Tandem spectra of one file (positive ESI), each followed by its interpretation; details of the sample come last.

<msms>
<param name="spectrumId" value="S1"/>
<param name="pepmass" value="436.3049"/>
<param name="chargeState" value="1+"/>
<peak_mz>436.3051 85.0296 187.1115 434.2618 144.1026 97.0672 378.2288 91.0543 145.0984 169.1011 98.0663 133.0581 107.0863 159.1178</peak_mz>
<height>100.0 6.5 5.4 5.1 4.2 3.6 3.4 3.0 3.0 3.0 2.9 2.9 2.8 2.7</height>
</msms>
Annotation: [M+H]+ of CAR 18:4;O, C25H41NO5 (rule-based lipid annotation). The places of the oxygens and of any double bond are not determined. Observed at 280 s.
Peaks: m/z 436.3051 precursor; m/z 378.2288 C21H32NO5+ (loss of C4H10); m/z 187.1115 C13H15O+; m/z 169.1011 C13H13+; m/z 159.1178 C12H15+; m/z 144.1026 C7H14NO2+; m/z 107.0863 C8H11+; m/z 91.0543 C7H7+; m/z 85.0296 C4H5O2+

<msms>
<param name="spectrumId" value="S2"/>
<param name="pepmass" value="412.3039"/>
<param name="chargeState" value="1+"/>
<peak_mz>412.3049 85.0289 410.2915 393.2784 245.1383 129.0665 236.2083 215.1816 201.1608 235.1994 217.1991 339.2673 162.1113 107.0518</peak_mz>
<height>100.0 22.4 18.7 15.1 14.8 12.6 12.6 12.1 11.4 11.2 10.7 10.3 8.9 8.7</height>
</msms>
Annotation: acylcarnitine; CAR 16:2;O; C23H41NO5; [M+H]+. The places of the oxygens and of any double bond are not determined. Observed at 285 s.
Peaks: m/z 412.3049 precursor; m/z 245.1383 C12H21O5+; m/z 215.1816 C16H23+; m/z 162.1113 C7H16NO3+; m/z 85.0289 C4H5O2+

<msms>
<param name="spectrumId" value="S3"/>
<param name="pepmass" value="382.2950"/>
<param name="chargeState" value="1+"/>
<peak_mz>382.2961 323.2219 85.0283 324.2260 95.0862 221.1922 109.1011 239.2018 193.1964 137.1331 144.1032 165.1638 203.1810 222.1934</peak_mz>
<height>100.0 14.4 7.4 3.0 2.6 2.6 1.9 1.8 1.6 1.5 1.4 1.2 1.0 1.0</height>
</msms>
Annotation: CAR 15:2, C22H39NO4, [M+H]+; acylcarnitine by its class-specific fragments. Observed at 308 s.
Peaks: m/z 382.2961 precursor; m/z 323.2219 C19H31O4+ (loss of C3H9N); m/z 239.2018 C15H27O2+; m/z 221.1922 C15H25O+; m/z 203.1810 C15H23+; m/z 193.1964 C14H25+; m/z 165.1638 C12H21+; m/z 144.1032 C7H14NO2+; m/z 137.1331 C10H17+; m/z 109.1011 C8H13+; m/z 95.0862 C7H11+; m/z 85.0283 C4H5O2+

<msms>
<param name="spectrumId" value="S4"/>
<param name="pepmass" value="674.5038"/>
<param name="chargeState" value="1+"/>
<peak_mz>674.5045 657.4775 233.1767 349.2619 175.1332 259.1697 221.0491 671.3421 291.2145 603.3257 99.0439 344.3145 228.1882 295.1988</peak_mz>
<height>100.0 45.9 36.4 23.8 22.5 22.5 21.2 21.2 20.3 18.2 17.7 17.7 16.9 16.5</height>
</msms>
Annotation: Composition C33H72NO12+; not identified further. Another ion of the same compound would help confirm this. Observed at 320 s.
Peaks: m/z 674.5045 precursor; m/z 657.4775 C33H69O12+ (loss of NH3); m/z 344.3145 C20H42NO3+; m/z 291.2145 C15H31O5+; m/z 259.1697 C17H23O2+; m/z 233.1767 C12H25O4+; m/z 175.1332 C9H19O3+; m/z 99.0439 C5H7O2+

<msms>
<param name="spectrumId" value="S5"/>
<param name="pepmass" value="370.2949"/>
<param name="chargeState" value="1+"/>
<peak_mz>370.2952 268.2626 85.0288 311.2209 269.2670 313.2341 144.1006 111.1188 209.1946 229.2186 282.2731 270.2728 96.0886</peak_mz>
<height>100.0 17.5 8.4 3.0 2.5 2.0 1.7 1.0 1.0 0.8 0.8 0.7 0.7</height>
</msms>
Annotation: Fragments are those of a acylcarnitine. Mass fits CAR 14:1, C21H39NO4, as [M+H]+. Double-bond position and branching are not determined. Observed at 324 s.
Peaks: m/z 370.2952 precursor; m/z 313.2341 C18H33O4+ (loss of C3H7N); m/z 311.2209 C18H31O4+ (loss of C3H9N); m/z 268.2626 C17H34NO+; m/z 229.2186 C14H29O2+; m/z 144.1006 C7H14NO2+; m/z 111.1188 C8H15+; m/z 85.0288 C4H5O2+

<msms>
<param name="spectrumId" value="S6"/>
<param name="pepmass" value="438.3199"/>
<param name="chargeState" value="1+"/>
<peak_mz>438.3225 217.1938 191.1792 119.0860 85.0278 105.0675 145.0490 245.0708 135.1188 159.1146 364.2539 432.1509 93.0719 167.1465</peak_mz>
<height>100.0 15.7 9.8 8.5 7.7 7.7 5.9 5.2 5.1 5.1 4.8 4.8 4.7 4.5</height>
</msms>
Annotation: Level 3: CAR 18:3;O | C25H43NO5 | [M+H]+. Observed at 330 s.
Peaks: m/z 438.3225 precursor; m/z 217.1938 C16H25+; m/z 191.1792 C14H23+; m/z 145.0490 C6H9O4+; m/z 135.1188 C10H15+; m/z 119.0860 C9H11+; m/z 85.0278 C4H5O2+

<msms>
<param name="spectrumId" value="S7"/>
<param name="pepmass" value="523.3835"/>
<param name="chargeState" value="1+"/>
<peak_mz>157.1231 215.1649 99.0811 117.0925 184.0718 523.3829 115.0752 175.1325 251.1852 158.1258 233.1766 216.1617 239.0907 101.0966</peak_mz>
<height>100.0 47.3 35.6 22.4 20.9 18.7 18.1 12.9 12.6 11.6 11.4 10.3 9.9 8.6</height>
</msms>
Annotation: Likely formula C27H54O9 ([M+H]+, ion C27H55O9+). Observed at 337 s.
Peaks: m/z 523.3829 precursor; m/z 251.1852 C12H27O5+; m/z 239.0907 C12H15O5+; m/z 233.1766 C12H25O4+; m/z 215.1649 C12H23O3+; m/z 175.1325 C9H19O3+; m/z 157.1231 C9H17O2+; m/z 117.0925 C6H13O2+; m/z 115.0752 C6H11O2+; m/z 101.0966 C6H13O+; m/z 99.0811 C6H11O+
Structure candidates for C27H54O9 [M+H]+, most likely first: C=CCOCC(C)OCC(C)OCC(C)OCC(C)OCC(C)OCC(C)OCC(C)OCC(C)O (in silico), p=14%; C=CCOC(C)COC(C)COC(C)COC(C)COC(C)COC(C)COC(C)COC(C)CO (in silico), p=4%; other, p=82%

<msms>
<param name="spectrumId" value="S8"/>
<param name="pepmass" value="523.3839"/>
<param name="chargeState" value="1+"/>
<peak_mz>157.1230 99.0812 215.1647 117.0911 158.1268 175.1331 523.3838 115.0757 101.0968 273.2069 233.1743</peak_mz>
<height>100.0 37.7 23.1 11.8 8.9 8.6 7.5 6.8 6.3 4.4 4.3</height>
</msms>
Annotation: Composition C27H55O9+; not identified further. Observed at 339 s.
Peaks: m/z 523.3838 precursor; m/z 273.2069 C15H29O4+; m/z 233.1743 C12H25O4+; m/z 215.1647 C12H23O3+; m/z 175.1331 C9H19O3+; m/z 157.1230 C9H17O2+; m/z 117.0911 C6H13O2+; m/z 115.0757 C6H11O2+; m/z 101.0968 C6H13O+; m/z 99.0812 C6H11O+

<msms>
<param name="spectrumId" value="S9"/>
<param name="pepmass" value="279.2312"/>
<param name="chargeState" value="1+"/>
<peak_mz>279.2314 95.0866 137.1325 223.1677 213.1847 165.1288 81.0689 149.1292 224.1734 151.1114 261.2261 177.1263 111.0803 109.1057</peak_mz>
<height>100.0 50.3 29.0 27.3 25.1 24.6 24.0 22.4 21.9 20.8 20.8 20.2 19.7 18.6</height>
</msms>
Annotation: Composition C18H31O2+; not identified further. Observed at 354 s.
Peaks: m/z 279.2314 precursor; m/z 223.1677 C14H23O2+ (loss of C4H8); m/z 213.1847 C13H25O2+ (loss of C5H6); m/z 177.1263 C12H17O+; m/z 165.1288 C11H17O+; m/z 151.1114 C10H15O+; m/z 137.1325 C10H17+; m/z 111.0803 C7H11O+; m/z 95.0866 C7H11+; m/z 81.0689 C6H9+

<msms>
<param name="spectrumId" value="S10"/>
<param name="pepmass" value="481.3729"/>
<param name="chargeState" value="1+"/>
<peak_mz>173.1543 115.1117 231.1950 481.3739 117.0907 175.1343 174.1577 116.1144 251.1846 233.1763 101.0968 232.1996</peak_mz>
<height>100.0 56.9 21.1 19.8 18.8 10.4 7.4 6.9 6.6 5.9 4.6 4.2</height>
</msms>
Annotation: Composition C25H53O8+; not identified further. Observed at 357 s.
Peaks: m/z 481.3739 precursor; m/z 251.1846 C12H27O5+; m/z 233.1763 C12H25O4+; m/z 231.1950 C13H27O3+; m/z 175.1343 C9H19O3+; m/z 173.1543 C10H21O2+; m/z 117.0907 C6H13O2+; m/z 115.1117 C7H15O+; m/z 101.0968 C6H13O+

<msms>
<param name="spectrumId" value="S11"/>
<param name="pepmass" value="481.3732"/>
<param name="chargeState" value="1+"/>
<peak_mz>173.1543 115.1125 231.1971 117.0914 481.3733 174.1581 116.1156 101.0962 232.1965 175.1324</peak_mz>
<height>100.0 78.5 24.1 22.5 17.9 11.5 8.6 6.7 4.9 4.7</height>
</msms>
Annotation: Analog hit: PPG (7) | CC(O)COC(C)COC(C)COC(C)COC(C)COC(C)COC(C)CO | [M+H]+ | delta +56.0626 | +C4H8. 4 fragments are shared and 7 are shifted. Likely C25H52O8, observed as [M+H]+. The scaffold is a hypothesis. Observed at 359 s.
Peaks: m/z 481.3733 precursor; m/z 231.1971 C13H27O3+; m/z 175.1324 C9H19O3+; m/z 173.1543 C10H21O2+; m/z 117.0914 C6H13O2+; m/z 115.1125 C7H15O+; m/z 101.0962 C6H13O+

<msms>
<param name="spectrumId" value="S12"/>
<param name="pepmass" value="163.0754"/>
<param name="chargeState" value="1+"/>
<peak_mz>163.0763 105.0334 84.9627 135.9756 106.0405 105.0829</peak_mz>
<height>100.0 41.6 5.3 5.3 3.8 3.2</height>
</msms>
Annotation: Composition C10H11O2+; not identified further. May be an in-source fragment. Observed at 363 s.
Peaks: m/z 163.0763 precursor; m/z 105.0334 C7H5O+ (loss of C3H6O)

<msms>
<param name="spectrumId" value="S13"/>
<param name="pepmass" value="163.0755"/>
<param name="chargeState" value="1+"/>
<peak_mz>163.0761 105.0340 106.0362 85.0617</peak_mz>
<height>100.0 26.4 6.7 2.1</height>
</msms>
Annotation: Composition C10H11O2+; not identified further. May be an in-source fragment. Observed at 365 s.
Peaks: m/z 163.0761 precursor; m/z 105.0340 C7H5O+ (loss of C3H6O)

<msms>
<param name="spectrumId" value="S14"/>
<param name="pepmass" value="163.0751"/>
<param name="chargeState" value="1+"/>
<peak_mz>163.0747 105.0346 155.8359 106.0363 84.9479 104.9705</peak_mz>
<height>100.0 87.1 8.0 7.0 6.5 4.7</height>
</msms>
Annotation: Composition C10H11O2+; not identified further. May be an in-source fragment. Observed at 366 s.
Peaks: m/z 163.0747 precursor; m/z 105.0346 C7H5O+ (loss of C3H6O)

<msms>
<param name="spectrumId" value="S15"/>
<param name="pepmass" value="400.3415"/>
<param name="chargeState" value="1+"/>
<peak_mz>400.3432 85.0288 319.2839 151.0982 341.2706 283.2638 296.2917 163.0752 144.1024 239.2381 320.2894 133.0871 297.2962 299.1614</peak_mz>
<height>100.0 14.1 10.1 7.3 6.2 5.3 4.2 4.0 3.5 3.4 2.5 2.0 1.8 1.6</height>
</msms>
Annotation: CAR 16:0, C23H45NO4, [M+H]+; acylcarnitine by its class-specific fragments. Observed at 368 s.
Peaks: m/z 400.3432 precursor; m/z 341.2706 C20H37O4+ (loss of C3H9N); m/z 319.2839 C18H39O4+ (loss of C5H7N); m/z 296.2917 C19H38NO+; m/z 283.2638 C18H35O2+; m/z 239.2381 C16H31O+; m/z 163.0752 C10H11O2+; m/z 151.0982 C6H15O4+; m/z 144.1024 C7H14NO2+; m/z 85.0288 C4H5O2+

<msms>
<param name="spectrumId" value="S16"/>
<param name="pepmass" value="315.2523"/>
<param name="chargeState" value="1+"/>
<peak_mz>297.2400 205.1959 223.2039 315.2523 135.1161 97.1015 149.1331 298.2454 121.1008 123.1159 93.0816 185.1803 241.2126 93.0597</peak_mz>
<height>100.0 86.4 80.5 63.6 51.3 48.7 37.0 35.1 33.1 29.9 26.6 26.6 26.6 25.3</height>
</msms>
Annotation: Likely formula C18H34O4 ([M+H]+, ion C18H35O4+). Observed at 381 s.
Peaks: m/z 315.2523 precursor; m/z 297.2400 C18H33O3+ (loss of H2O); m/z 223.2039 C15H27O+ (loss of C3H8O3); m/z 205.1959 C15H25+; m/z 149.1331 C11H17+; m/z 135.1161 C10H15+; m/z 123.1159 C9H15+; m/z 121.1008 C9H13+; m/z 97.1015 C7H13+

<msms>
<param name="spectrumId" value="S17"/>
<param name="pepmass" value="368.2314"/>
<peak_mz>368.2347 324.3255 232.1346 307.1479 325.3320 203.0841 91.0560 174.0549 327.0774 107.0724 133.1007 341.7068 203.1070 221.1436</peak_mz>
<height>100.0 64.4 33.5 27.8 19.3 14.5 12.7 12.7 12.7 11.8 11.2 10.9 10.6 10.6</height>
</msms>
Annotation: Not annotated. Observed at 393 s.

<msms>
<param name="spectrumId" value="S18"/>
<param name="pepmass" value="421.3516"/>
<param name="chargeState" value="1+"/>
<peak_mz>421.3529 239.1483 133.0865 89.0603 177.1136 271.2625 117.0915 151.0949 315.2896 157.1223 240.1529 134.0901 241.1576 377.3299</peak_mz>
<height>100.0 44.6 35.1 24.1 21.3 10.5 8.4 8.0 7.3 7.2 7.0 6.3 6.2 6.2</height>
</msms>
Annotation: Composition C23H49O6+; not identified further. May be an in-source fragment. Observed at 421 s.
Peaks: m/z 421.3529 precursor; m/z 377.3299 C21H45O5+ (loss of C2H4O); m/z 315.2896 C19H39O3+; m/z 271.2625 C17H35O2+; m/z 239.1483 C10H23O6+; m/z 157.1223 C9H17O2+; m/z 151.0949 C6H15O4+; m/z 117.0915 C6H13O2+

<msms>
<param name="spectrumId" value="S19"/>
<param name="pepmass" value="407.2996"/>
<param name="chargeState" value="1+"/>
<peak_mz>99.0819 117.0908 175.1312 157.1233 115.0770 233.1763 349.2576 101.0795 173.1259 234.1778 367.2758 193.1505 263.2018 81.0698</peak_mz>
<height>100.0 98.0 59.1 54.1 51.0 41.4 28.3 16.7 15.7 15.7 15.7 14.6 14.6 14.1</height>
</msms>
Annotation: Composition C21H43O7+; not identified further. Class: Organooxygen compounds. Observed at 424 s.
Peaks: m/z 349.2576 C18H37O6+ (loss of C3H6O); m/z 233.1763 C12H25O4+; m/z 175.1312 C9H19O3+; m/z 157.1233 C9H17O2+; m/z 117.0908 C6H13O2+; m/z 115.0770 C6H11O2+; m/z 99.0819 C6H11O+; m/z 81.0698 C6H9+
Structure candidates, most likely first: PPG (7), CC(O)COC(C)COC(C)COC(C)COC(C)COC(C)COC(C)CO as [M+H-H2O]+, p=7%; C=CCOCC(C)OCC(C)OCC(C)OCC(C)OCC(C)OCC(C)O as [M+H]+, p=3%; other, p=90%

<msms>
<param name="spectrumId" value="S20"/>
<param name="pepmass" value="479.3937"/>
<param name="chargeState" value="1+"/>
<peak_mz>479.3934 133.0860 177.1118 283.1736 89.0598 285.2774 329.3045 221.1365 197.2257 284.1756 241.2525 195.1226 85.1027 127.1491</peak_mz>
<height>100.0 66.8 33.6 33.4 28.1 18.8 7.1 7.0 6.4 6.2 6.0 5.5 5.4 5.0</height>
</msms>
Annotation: Likely formula C26H54O7 ([M+H]+, ion C26H55O7+). Observed at 441 s.
Peaks: m/z 479.3934 precursor; m/z 329.3045 C20H41O3+; m/z 285.2774 C18H37O2+; m/z 283.1736 C12H27O7+; m/z 241.2525 C16H33O+; m/z 197.2257 C14H29+; m/z 195.1226 C8H19O5+; m/z 127.1491 C9H19+; m/z 85.1027 C6H13+
Structure candidates for C26H54O7 [M+H]+, most likely first: 3,6,9,12,15,18-Hexaoxadotriacontan-1-ol, CCCCCCCCCCCCCCOCCOCCOCCOCCOCCOCCO, p=47%; other, p=53%

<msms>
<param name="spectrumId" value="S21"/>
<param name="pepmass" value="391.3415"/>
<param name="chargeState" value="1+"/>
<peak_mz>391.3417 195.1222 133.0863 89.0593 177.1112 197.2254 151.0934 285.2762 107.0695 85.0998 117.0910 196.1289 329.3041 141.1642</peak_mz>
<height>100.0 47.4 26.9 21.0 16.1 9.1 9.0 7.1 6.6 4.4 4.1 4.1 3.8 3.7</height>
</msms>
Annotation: Likely formula C22H46O5 ([M+H]+, ion C22H47O5+). Observed at 441 s.
Peaks: m/z 391.3417 precursor; m/z 329.3041 C20H41O3+ (loss of C2H6O2); m/z 285.2762 C18H37O2+; m/z 197.2254 C14H29+; m/z 195.1222 C8H19O5+; m/z 141.1642 C10H21+; m/z 117.0910 C6H13O2+; m/z 107.0695 C4H11O3+; m/z 85.0998 C6H13+
Structure candidates for C22H46O5 [M+H]+, most likely first: 2-[2-[2-(2-tetradecoxyethoxy)ethoxy]ethoxy]ethanol, CCCCCCCCCCCCCCOCCOCCOCCOCCO, p=48%; other, p=52%

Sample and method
Sample origin: Homo sapiens
Acquired on: maXis
Study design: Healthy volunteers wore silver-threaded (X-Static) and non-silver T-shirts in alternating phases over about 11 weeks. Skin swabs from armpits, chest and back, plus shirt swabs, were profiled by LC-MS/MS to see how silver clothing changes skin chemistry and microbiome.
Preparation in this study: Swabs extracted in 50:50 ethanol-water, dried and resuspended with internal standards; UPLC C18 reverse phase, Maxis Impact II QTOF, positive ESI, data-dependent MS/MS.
Material: skin swab, armpit
Method: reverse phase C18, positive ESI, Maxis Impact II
Time: Week 9
Clinical group: healthy
Study: Lululemon clothes study
Accession: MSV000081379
